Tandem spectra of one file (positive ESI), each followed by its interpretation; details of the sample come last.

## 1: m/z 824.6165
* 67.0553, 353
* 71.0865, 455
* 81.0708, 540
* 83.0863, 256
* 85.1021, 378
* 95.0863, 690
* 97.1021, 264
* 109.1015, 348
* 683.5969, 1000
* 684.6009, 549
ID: The ion is C47H87NO8P+. Likely class: Glycerophospholipids. Retention 792 s.
Peak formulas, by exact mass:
67.0553 = C5H7+
71.0865 = C5H11+
81.0708 = C6H9+
83.0863 = C6H11+
85.1021 = C6H13+
95.0863 = C7H11+
97.1021 = C7H13+
109.1015 = C8H13+
683.5969 = C45H79O4+

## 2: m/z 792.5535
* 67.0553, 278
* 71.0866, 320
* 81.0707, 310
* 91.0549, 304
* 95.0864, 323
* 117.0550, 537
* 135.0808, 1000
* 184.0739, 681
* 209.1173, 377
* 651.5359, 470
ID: The ion is C45H79NO8P+. Likely class: Glycerophospholipids. Retention 795 s.
Peak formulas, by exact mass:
67.0553 = C5H7+
71.0866 = C5H11+
81.0707 = C6H9+
91.0549 = C7H7+
95.0864 = C7H11+
117.0550 = C5H9O3+
135.0808 = C9H11O+
184.0739 = C5H15NO4P+
209.1173 = C12H17O3+

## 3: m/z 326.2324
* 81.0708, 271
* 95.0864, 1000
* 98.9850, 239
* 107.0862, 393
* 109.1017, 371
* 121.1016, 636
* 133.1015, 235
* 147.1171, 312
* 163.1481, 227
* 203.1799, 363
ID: The ion is C18H32NO4+. Retention 808 s.
Peak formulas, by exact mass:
81.0708 = C6H9+
95.0864 = C7H11+
107.0862 = C8H11+
109.1017 = C8H13+
121.1016 = C9H13+
133.1015 = C10H13+
147.1171 = C11H15+
163.1481 = C12H19+
203.1799 = C15H23+

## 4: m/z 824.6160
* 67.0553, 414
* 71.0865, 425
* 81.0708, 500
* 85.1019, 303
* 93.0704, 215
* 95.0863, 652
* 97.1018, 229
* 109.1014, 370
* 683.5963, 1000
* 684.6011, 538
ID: Fragments are those of a phosphatidylethanolamine. Mass fits PE 42:4, C47H86NO8P, as [M+H]+. Retention 813 s.
Peak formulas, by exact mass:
67.0553 = C5H7+
71.0865 = C5H11+
81.0708 = C6H9+
85.1019 = C6H13+
93.0704 = C7H9+
95.0863 = C7H11+
97.1018 = C7H13+
109.1014 = C8H13+

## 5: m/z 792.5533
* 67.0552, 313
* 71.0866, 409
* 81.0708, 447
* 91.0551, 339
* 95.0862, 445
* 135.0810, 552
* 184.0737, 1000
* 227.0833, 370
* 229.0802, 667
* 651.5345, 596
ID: The ion is C45H79NO8P+. Likely class: Glycerophospholipids. Retention 816 s.
Peak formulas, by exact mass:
67.0552 = C5H7+
71.0866 = C5H11+
81.0708 = C6H9+
91.0551 = C7H7+
95.0862 = C7H11+
135.0810 = C9H11O+
184.0737 = C5H15NO4P+
227.0833 = C11H16O3P+

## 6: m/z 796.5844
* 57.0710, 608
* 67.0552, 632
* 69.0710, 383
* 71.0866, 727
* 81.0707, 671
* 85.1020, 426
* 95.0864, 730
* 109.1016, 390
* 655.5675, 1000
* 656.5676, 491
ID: PE 40:4, C45H82NO8P, [M+H]+; phosphatidylethanolamine by its class-specific fragments. Retention 819 s.
Peak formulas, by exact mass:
57.0710 = C4H9+
67.0552 = C5H7+
69.0710 = C5H9+
71.0866 = C5H11+
81.0707 = C6H9+
85.1020 = C6H13+
95.0864 = C7H11+
109.1016 = C8H13+
655.5675 = C43H75O4+

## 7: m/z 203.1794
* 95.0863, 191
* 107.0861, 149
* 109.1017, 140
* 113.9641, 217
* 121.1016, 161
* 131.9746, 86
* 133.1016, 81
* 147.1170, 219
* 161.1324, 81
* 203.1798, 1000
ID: The ion is C15H23+. Retention 842 s.
Peak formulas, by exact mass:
95.0863 = C7H11+
107.0861 = C8H11+ (C7H12 lost)
109.1017 = C8H13+ (C7H10 lost)
121.1016 = C9H13+ (C6H10 lost)
133.1016 = C10H13+ (C5H10 lost)
147.1170 = C11H15+ (C4H8 lost)
161.1324 = C12H17+ (C3H6 lost)
203.1798 = precursor

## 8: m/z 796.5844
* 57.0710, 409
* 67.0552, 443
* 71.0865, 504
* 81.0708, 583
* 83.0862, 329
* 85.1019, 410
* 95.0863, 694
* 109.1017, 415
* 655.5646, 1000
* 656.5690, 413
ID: Level 3: PE 40:4 | C45H82NO8P | [M+H]+. Retention 849 s.
Peak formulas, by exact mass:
57.0710 = C4H9+
67.0552 = C5H7+
71.0865 = C5H11+
81.0708 = C6H9+
83.0862 = C6H11+
85.1019 = C6H13+
95.0863 = C7H11+
109.1017 = C8H13+

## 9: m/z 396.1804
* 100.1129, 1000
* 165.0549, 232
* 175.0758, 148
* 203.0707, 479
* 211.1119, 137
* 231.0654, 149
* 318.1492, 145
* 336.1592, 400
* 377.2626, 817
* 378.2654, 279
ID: The ion is C23H26NO5+. Another ion of the same compound would help confirm this. Retention 862 s.
Peak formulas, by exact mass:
100.1129 = C6H14N+
165.0549 = C9H9O3+
175.0758 = C11H11O2+
203.0707 = C12H11O3+
211.1119 = C15H15O+
231.0654 = C13H11O4+
318.1492 = C21H20NO2+ (C2H6O3 lost)
336.1592 = C21H22NO3+ (C2H4O2 lost)

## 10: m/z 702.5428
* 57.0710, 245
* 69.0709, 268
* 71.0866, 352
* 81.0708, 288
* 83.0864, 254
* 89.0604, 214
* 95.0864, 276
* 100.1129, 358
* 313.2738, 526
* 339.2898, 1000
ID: The ion is C39H77NO7P+. Likely class: Glycerophospholipids. Retention 865 s.
Peak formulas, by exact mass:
57.0710 = C4H9+
69.0709 = C5H9+
71.0866 = C5H11+
81.0708 = C6H9+
83.0864 = C6H11+
95.0864 = C7H11+
100.1129 = C6H14N+
313.2738 = C19H37O3+
339.2898 = C21H39O3+

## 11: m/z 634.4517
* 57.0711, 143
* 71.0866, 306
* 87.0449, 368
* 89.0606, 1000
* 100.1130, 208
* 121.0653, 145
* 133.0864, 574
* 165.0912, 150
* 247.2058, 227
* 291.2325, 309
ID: The ion is C33H64NO10+. Retention 892 s.
Peak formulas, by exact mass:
57.0711 = C4H9+
71.0866 = C5H11+
87.0449 = C4H7O2+
89.0606 = C4H9O2+
121.0653 = C8H9O+
133.0864 = C6H13O3+
165.0912 = C10H13O2+
247.2058 = C17H27O+
291.2325 = C19H31O2+

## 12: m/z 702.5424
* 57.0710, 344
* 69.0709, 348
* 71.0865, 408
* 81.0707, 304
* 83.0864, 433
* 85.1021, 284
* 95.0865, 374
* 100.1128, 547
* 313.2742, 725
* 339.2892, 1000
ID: The ion is C39H77NO7P+. Likely class: Glycerophospholipids. Retention 895 s.
Peak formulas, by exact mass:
57.0710 = C4H9+
69.0709 = C5H9+
71.0865 = C5H11+
81.0707 = C6H9+
83.0864 = C6H11+
85.1021 = C6H13+
95.0865 = C7H11+
100.1128 = C6H14N+
313.2742 = C19H37O3+
339.2892 = C21H39O3+

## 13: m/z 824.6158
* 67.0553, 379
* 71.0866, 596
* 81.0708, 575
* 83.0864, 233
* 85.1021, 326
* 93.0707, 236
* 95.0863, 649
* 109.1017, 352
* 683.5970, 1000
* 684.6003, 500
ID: Lipid: PE 42:4 (C47H86NO8P, [M+H]+). Sum composition; the individual chains are not resolved. Retention 900 s.
Peak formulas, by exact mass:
67.0553 = C5H7+
71.0866 = C5H11+
81.0708 = C6H9+
83.0864 = C6H11+
85.1021 = C6H13+
93.0707 = C7H9+
95.0863 = C7H11+
109.1017 = C8H13+
683.5970 = C45H79O4+

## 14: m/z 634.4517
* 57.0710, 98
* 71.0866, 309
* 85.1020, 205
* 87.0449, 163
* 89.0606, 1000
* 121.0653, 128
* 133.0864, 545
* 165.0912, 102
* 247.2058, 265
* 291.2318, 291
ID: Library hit: Nonoxynol-9; C33H60O10; [M+NH4]+; CCCCCCCCCc1ccc(OCCOCCOCCOCCOCCOCCOCCOCCOCCO)cc1. (Benzenoids / Phenol ethers). Retention 913 s.
Peak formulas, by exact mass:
57.0710 = C4H9+ (*CCCC)
71.0866 = C5H11+ (*CCCCC)
85.1020 = C6H13+ (*CCCCCC)
87.0449 = C4H7O2+
89.0606 = C4H9O2+ (*CCOCCO)
121.0653 = C8H9O+
133.0864 = C6H13O3+ (*CCOCCOCCO)
165.0912 = C10H13O2+
247.2058 = C17H27O+ (*CCOc1ccc(CCCCCCCCC)cc1)
291.2318 = C19H31O2+ (*CCOCCOc1ccc(CCCCCCCCC)cc1)

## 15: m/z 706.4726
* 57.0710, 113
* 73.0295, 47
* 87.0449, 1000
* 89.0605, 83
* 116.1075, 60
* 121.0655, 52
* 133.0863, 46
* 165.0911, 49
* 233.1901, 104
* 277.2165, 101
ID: Ion C36H68NO12+, likely [M+NH4]+ of C36H64O12; structure open. Retention 916 s.
Ranked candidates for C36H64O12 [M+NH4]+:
0.45 CCCCCCCCc1ccc(OCCOCCOCCOCCOCCOCCOCCOCCOCCOCCOC(C)=O)cc1
0.07 CCCCCCCCc1ccc(OCCOCCOCCOCCOCCOCCOCCOCCOCCOCCC(=O)OC)cc1
0.48 not listed
Peak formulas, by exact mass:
57.0710 = C4H9+
73.0295 = C3H5O2+
87.0449 = C4H7O2+
89.0605 = C4H9O2+
121.0655 = C8H9O+
133.0863 = C6H13O3+
165.0911 = C10H13O2+
233.1901 = C16H25O+
277.2165 = C18H29O2+

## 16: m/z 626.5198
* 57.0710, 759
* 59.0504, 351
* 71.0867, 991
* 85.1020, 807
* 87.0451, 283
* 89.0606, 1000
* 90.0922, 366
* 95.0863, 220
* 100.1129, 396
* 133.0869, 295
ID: The ion is C33H72NO9+. Likely class: Organooxygen compounds. Retention 921 s.
Peak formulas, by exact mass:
57.0710 = C4H9+
71.0867 = C5H11+
85.1020 = C6H13+
87.0451 = C4H7O2+
95.0863 = C7H11+

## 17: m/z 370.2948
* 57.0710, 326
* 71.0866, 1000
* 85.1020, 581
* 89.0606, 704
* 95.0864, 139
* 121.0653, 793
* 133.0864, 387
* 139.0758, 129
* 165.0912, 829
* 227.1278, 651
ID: Ion C21H40NO4+, likely [M+NH4]+ of C21H36O4; structure open. Retention 930 s.
Peak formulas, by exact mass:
57.0710 = C4H9+
71.0866 = C5H11+
85.1020 = C6H13+
95.0864 = C7H11+
121.0653 = C8H9O+
139.0758 = C8H11O2+
165.0912 = C10H13O2+
227.1278 = C12H19O4+

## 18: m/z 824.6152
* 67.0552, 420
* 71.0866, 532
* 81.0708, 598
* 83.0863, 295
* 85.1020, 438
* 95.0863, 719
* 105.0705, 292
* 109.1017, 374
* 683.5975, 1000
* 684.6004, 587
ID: The ion is C47H87NO8P+. Likely class: Glycerophospholipids. Retention 932 s.
Peak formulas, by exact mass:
67.0552 = C5H7+
71.0866 = C5H11+
81.0708 = C6H9+
83.0863 = C6H11+
85.1020 = C6H13+
95.0863 = C7H11+
105.0705 = C8H9+
109.1017 = C8H13+
683.5975 = C45H79O4+

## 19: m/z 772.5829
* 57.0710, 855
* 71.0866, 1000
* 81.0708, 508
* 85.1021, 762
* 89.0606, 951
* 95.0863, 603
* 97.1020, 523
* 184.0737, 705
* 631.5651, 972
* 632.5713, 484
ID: The ion is C43H83NO8P+. Likely class: Glycerophospholipids. Retention 934 s.
Peak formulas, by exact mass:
57.0710 = C4H9+
71.0866 = C5H11+
81.0708 = C6H9+
85.1021 = C6H13+
95.0863 = C7H11+
97.1020 = C7H13+
184.0737 = C5H15NO4P+

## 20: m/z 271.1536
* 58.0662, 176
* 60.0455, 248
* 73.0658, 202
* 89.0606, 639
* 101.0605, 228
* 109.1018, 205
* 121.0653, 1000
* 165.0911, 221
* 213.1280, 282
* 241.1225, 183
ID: Ion C14H23O5+, likely [M+H]+ of C14H22O5; structure open. Retention 935 s.
Peak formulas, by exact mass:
73.0658 = C4H9O+
89.0606 = C4H9O2+
101.0605 = C5H9O2+
109.1018 = C8H13+
121.0653 = C8H9O+
165.0911 = C10H13O2+

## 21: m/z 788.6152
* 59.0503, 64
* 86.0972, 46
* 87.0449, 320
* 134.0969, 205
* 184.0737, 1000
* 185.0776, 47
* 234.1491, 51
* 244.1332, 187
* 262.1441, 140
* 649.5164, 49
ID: phosphatidylcholine; PC 36:1; C44H86NO8P; [M+H]+. Retention 941 s.
Peak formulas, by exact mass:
59.0503 = C3H7O+
86.0972 = C5H12N+
87.0449 = C4H7O2+
134.0969 = C9H12N+
184.0737 = C5H15NO4P+
234.1491 = C14H20NO2+
244.1332 = C15H18NO2+
262.1441 = C15H20NO3+
649.5164 = C36H74O7P+

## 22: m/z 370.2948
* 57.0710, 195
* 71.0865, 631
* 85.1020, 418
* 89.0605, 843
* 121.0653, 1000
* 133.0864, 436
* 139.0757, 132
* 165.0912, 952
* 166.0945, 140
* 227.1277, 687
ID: Ion C21H40NO4+, likely [M+NH4]+ of C21H36O4; structure open. Likely class: Phenol ethers. Retention 952 s.
Ranked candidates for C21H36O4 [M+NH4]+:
0.30 CCCCCCC(C)(C)c1ccc(OCCOCCOCCO)cc1
0.70 not listed
Peak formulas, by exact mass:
57.0710 = C4H9+
71.0865 = C5H11+
85.1020 = C6H13+
121.0653 = C8H9O+
139.0757 = C8H11O2+
165.0912 = C10H13O2+
227.1277 = C12H19O4+

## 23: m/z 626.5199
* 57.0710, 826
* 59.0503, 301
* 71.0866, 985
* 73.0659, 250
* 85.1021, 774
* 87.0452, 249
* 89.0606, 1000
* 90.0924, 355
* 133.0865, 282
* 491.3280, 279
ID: The ion is C33H72NO9+. Likely class: Organooxygen compounds. Retention 952 s.
Peak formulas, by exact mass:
57.0710 = C4H9+
59.0503 = C3H7O+
71.0866 = C5H11+
73.0659 = C4H9O+
85.1021 = C6H13+
87.0452 = C4H7O2+

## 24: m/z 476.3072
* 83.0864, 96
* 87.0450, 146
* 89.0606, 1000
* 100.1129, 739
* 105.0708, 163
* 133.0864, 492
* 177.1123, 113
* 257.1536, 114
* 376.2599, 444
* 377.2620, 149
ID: The ion is C20H46NO11+. Likely class: Organooxygen compounds. Retention 956 s.
Peak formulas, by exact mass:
83.0864 = C6H11+
87.0450 = C4H7O2+
89.0606 = C4H9O2+
105.0708 = C8H9+
133.0864 = C6H13O3+
177.1123 = C8H17O4+
257.1536 = C17H21O2+

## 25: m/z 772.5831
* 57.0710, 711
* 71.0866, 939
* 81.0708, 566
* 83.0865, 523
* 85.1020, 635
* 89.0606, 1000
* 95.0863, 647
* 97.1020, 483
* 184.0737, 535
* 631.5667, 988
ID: The ion is C43H83NO8P+. Likely class: Glycerophospholipids. Retention 962 s.
Peak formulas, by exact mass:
57.0710 = C4H9+
71.0866 = C5H11+
81.0708 = C6H9+
83.0865 = C6H11+
85.1020 = C6H13+
95.0863 = C7H11+
97.1020 = C7H13+
184.0737 = C5H15NO4P+
631.5667 = C41H75O4+

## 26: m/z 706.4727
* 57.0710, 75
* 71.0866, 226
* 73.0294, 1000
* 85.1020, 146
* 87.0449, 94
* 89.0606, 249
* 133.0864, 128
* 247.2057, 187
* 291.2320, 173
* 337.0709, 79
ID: Ion C36H68NO12+, likely [M+NH4]+ of C36H64O12; structure open. Retention 976 s.
Ranked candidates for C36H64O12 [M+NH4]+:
0.15 CCCCCCCCCc1ccc(OCCOCCOCCOCCOCCOCCOCCOCCOCCOCCOC=O)cc1 (in silico)
0.08 CCCCCCCCCc1ccc(OCCOCCOCCOCCOCCOCCOCCOCCOCCOCC(=O)OC)cc1
0.07 CCCCCCCCCc1ccc(OCCOCCOCCOCCOCCOCCOCCOCCOCCOCCC(=O)O)cc1
0.70 not listed
Peak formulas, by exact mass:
57.0710 = C4H9+
71.0866 = C5H11+
73.0294 = C3H5O2+
85.1020 = C6H13+
87.0449 = C4H7O2+
89.0606 = C4H9O2+
133.0864 = C6H13O3+
247.2057 = C17H27O+
291.2320 = C19H31O2+

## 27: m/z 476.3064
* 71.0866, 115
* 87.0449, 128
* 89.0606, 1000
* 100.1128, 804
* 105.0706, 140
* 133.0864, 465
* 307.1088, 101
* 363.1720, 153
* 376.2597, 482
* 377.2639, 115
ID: The ion is C20H46NO11+. Likely class: Organooxygen compounds. Retention 981 s.
Peak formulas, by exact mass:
71.0866 = C5H11+
87.0449 = C4H7O2+
89.0606 = C4H9O2+
105.0706 = C8H9+
133.0864 = C6H13O3+

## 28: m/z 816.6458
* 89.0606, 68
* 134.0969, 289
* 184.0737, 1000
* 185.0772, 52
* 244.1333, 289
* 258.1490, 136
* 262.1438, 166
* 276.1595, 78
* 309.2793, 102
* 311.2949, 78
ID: phosphatidylcholine; PC 38:1; C46H90NO8P; [M+H]+. Only the total of carbons and double bonds is known. Retention 996 s.
Peak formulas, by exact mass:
134.0969 = C9H12N+
184.0737 = C5H15NO4P+
244.1333 = C15H18NO2+
258.1490 = C16H20NO2+
262.1438 = C15H20NO3+
276.1595 = C16H22NO3+
309.2793 = C20H37O2+
311.2949 = C20H39O2+

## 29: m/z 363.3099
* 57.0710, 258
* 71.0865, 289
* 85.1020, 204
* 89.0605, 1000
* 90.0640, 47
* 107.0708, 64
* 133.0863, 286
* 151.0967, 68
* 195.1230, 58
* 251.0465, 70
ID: C20H42O5, [M+H]+: 3,6,9,12-Tetraoxatetracosan-1-ol or an isomer (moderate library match). CCCCCCCCCCCCOCCOCCOCCOCCO The spectrum does not place double bonds or branches. Retention 1001 s.
Peak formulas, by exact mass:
57.0710 = C4H9+
71.0865 = C5H11+
85.1020 = C6H13+
107.0708 = C4H11O3+
151.0967 = C6H15O4+
195.1230 = C8H19O5+

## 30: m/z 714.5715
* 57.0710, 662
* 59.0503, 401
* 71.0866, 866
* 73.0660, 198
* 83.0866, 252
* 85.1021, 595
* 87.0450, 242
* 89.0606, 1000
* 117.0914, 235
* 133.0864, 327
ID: Ion C37H80NO11+, likely [M+NH4]+ of C37H76O11; structure open. Likely class: Organooxygen compounds. Retention 1004 s.
Ranked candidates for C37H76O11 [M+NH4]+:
0.10 CCCCCCCCCCCCCCCCCOCCOCCOCCOCCOCCOCCOCCOCCOCCOCCO
0.90 not listed
Peak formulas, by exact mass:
57.0710 = C4H9+
59.0503 = C3H7O+
71.0866 = C5H11+
73.0660 = C4H9O+
83.0866 = C6H11+
85.1021 = C6H13+
87.0450 = C4H7O2+
117.0914 = C6H13O2+

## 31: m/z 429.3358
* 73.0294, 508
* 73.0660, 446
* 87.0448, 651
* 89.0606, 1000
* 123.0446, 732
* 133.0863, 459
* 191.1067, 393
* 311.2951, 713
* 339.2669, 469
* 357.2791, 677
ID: The ion is C28H45O3+. Likely class: Steroids and steroid derivatives. May be an in-source fragment. Retention 1010 s.
Peak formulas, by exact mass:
73.0294 = C3H5O2+
73.0660 = C4H9O+
87.0448 = C4H7O2+
123.0446 = C7H7O2+
191.1067 = C12H15O2+
311.2951 = C20H39O2+
357.2791 = C24H37O2+ (C4H8O lost)

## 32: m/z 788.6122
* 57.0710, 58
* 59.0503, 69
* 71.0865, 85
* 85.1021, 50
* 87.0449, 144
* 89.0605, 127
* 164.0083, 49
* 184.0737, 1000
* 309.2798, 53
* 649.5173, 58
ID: phosphatidylcholine; PC 36:1; C44H86NO8P; [M+H]+. Sum composition; the individual chains are not resolved. Retention 1014 s.
Peak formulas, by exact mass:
57.0710 = C4H9+
59.0503 = C3H7O+
71.0865 = C5H11+
85.1021 = C6H13+
87.0449 = C4H7O2+
184.0737 = C5H15NO4P+
309.2798 = C20H37O2+
649.5173 = C36H74O7P+

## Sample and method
Source: Fusarium fujikuroi
MS platform: Q Exactive
Material: culture extract
Medium: low-nitrogen ICI medium (6 mM NH4NO3)
Treatment: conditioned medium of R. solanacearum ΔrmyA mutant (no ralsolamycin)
Study: Fusarium
Tags: Co-Culture 10% ICI 100% ICI
